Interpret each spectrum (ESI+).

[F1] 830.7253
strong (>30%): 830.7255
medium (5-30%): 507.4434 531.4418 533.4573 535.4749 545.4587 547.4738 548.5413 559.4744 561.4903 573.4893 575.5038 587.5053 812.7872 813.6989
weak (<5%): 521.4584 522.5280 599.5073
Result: Composition C52H96NO6+; not identified further. Class: Glycerolipids. tR 594 s.
Annotated peaks: 507.4434 C32H59O4+ | 521.4584 C33H61O4+ | 522.5280 C34H68NO2+ | 531.4418 C34H59O4+ | 533.4573 C34H61O4+ | 535.4749 C34H63O4+ | 545.4587 C35H61O4+ | 547.4738 C35H63O4+ | 548.5413 C36H70NO2+ | 559.4744 C36H63O4+ | 561.4903 C36H65O4+ | 573.4893 C37H65O4+ | 575.5038 C37H67O4+ | 587.5053 C38H67O4+ | 599.5073 C39H67O4+ | 813.6989 C52H93O6+ (loss of NH3) | 830.7255 C52H96NO6+ precursor

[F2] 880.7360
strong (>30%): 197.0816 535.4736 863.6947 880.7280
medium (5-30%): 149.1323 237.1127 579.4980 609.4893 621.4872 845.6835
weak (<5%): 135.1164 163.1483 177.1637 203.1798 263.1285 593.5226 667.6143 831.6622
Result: [M+NH4]+ of TG 53:7, C56H94O6 (rule-based lipid annotation). Sum composition; the individual chains are not resolved. tR 597 s.
Annotated peaks: 135.1164 C10H15+ | 149.1323 C11H17+ | 163.1483 C12H19+ | 177.1637 C13H21+ | 197.0816 C10H13O4+ | 203.1798 C15H23+ | 237.1127 C13H17O4+ | 263.1285 C15H19O4+ | 535.4736 C34H63O4+ | 579.4980 C36H67O5+ | 609.4893 C40H65O4+ | 621.4872 C41H65O4+

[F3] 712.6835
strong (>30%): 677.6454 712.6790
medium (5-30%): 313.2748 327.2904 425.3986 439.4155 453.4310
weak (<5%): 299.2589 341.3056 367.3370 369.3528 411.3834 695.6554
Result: Fragments are those of a diacylglycerol. Mass fits DG 41:0, C44H86O5, as [M+NH4]+. Only the total of carbons and double bonds is known. tR 587 s.
Annotated peaks: 313.2748 C19H37O3+ | 327.2904 C20H39O3+ | 369.3528 C27H45+ | 425.3986 C27H53O3+ | 439.4155 C28H55O3+ | 453.4310 C29H57O3+ | 677.6454 C44H85O4+ (loss of H2O + NH3) | 695.6554 C44H87O5+ (loss of NH3) | 712.6790 C44H90NO5+ precursor

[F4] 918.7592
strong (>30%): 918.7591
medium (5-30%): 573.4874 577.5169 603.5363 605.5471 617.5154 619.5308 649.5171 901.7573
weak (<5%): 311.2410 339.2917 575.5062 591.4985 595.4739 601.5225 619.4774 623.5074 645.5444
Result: Composition C59H100NO6+; not identified further. Class: Glycerolipids. tR 604 s.
Annotated peaks: 339.2917 C21H39O3+ | 573.4874 C37H65O4+ | 575.5062 C37H67O4+ | 577.5169 C37H69O4+ | 591.4985 C37H67O5+ | 595.4739 C39H63O4+ | 601.5225 C39H69O4+ | 603.5363 C39H71O4+ | 605.5471 C39H73O4+ | 617.5154 C39H69O5+ | 619.4774 C41H63O4+ | 619.5308 C39H71O5+ | 623.5074 C41H67O4+ | 645.5444 C41H73O5+ | 649.5171 C43H69O4+ | 918.7591 C59H100NO6+ precursor

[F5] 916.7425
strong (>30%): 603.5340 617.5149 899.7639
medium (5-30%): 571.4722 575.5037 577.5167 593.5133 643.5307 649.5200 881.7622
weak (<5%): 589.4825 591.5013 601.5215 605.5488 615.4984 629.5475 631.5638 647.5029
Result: Best ion formula, uncertain: C59H98NO6+. tR 592 s.
Annotated peaks: 571.4722 C37H63O4+ | 575.5037 C37H67O4+ | 577.5167 C37H69O4+ | 603.5340 C39H71O4+ | 615.4984 C39H67O5+ | 617.5149 C39H69O5+ | 629.5475 C41H73O4+ | 643.5307 C41H71O5+ | 647.5029 C43H67O4+ | 649.5200 C43H69O4+

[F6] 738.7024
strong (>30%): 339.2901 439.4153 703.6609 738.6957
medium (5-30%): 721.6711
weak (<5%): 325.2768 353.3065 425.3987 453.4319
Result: C46H92NO5+; most likely C46H88O5 as [M+NH4]+. No structure assigned. Class: Glycerolipids. tR 590 s.
Annotated peaks: 339.2901 C21H39O3+ | 439.4153 C28H55O3+ | 453.4319 C29H57O3+ | 703.6609 C46H87O4+ (loss of H2O + NH3) | 721.6711 C46H89O5+ (loss of NH3) | 738.6957 C46H92NO5+ precursor

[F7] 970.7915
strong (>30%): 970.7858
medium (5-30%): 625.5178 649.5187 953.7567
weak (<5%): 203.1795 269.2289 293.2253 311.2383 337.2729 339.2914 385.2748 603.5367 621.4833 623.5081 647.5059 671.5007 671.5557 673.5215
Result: triacylglycerol; TG 60:11; C63H100O6; [M+NH4]+. Only the total of carbons and double bonds is known. tR 608 s.
Annotated peaks: 269.2289 C20H29+ | 311.2383 C22H31O+ | 339.2914 C21H39O3+ | 625.5178 C41H69O4+ | 647.5059 C43H67O4+ | 649.5187 C43H69O4+ | 671.5007 C45H67O4+ | 673.5215 C45H69O4+ | 953.7567 C63H101O6+ (loss of NH3) | 970.7858 C63H104NO6+ precursor

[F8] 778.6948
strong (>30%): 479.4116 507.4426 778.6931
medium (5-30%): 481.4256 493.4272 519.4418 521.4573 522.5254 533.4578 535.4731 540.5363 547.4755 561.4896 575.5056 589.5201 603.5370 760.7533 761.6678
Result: Lipid: TG 45:2 (C48H88O6, [M+NH4]+). tR 583 s.
Annotated peaks: 479.4116 C30H55O4+ | 481.4256 C30H57O4+ | 493.4272 C31H57O4+ | 507.4426 C32H59O4+ | 519.4418 C33H59O4+ | 521.4573 C33H61O4+ | 522.5254 C34H68NO2+ | 533.4578 C34H61O4+ | 535.4731 C34H63O4+ | 540.5363 C34H70NO3+ | 547.4755 C35H63O4+ | 561.4896 C36H65O4+ | 575.5056 C37H67O4+ | 589.5201 C38H69O4+ | 603.5370 C39H71O4+ | 761.6678 C48H89O6+ (loss of NH3) | 778.6931 C48H92NO6+ precursor

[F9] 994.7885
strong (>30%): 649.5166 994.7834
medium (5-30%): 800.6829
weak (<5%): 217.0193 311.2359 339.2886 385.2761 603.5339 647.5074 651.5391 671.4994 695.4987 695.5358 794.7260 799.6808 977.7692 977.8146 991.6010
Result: Composition C65H104NO6+; not identified further. Class: Glycerolipids. tR 605 s.
Annotated peaks: 311.2359 C22H31O+ | 339.2886 C21H39O3+ | 649.5166 C43H69O4+ | 695.5358 C48H71O3+ | 800.6829 C50H90NO6+ | 977.7692 C65H101O6+ (loss of NH3) | 994.7834 C65H104NO6+ precursor

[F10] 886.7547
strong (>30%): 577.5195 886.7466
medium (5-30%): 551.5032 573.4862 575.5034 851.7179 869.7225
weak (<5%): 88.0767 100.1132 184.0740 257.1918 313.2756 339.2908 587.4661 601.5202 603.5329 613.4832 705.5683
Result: Best ion formula, uncertain: C55H100NO7+. tR 592 s.
Annotated peaks: 339.2908 C21H39O3+ | 551.5032 C35H67O4+ | 573.4862 C37H65O4+ | 575.5034 C37H67O4+ | 577.5195 C37H69O4+ | 587.4661 C37H63O5+ | 601.5202 C39H69O4+ | 603.5329 C39H71O4+ | 613.4832 C39H65O5+ | 705.5683 C43H77O7+ | 851.7179 C55H95O6+ (loss of H2O + NH3) | 869.7225 C55H97O7+ (loss of NH3) | 886.7466 C55H100NO7+ precursor

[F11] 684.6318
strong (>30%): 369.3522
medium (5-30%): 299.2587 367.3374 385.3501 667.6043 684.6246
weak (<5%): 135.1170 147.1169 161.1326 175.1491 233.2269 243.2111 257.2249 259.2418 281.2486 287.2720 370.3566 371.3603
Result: [M+NH4]+ of CE 18:1;O, C45H78O3. tR 590 s.
Annotated peaks: 299.2587 C18H35O3+ | 367.3374 C27H43+ | 369.3522 C27H45+ | 385.3501 C27H45O+ | 667.6043 C45H79O3+ (loss of NH3) | 684.6246 C45H82NO3+ precursor

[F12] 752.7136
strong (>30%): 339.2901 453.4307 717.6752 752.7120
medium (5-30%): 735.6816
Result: C47H94NO5+; most likely C47H90O5 as [M+NH4]+. No structure assigned. Class: Glycerolipids. tR 601 s.
Annotated peaks: 339.2901 C21H39O3+ | 453.4307 C29H57O3+ | 717.6752 C47H89O4+ (loss of H2O + NH3) | 752.7120 C47H94NO5+ precursor

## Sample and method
Source: Homo sapiens
Method: positive mode QTOF
Material: cultured liver cells
Strain: HepG2
Data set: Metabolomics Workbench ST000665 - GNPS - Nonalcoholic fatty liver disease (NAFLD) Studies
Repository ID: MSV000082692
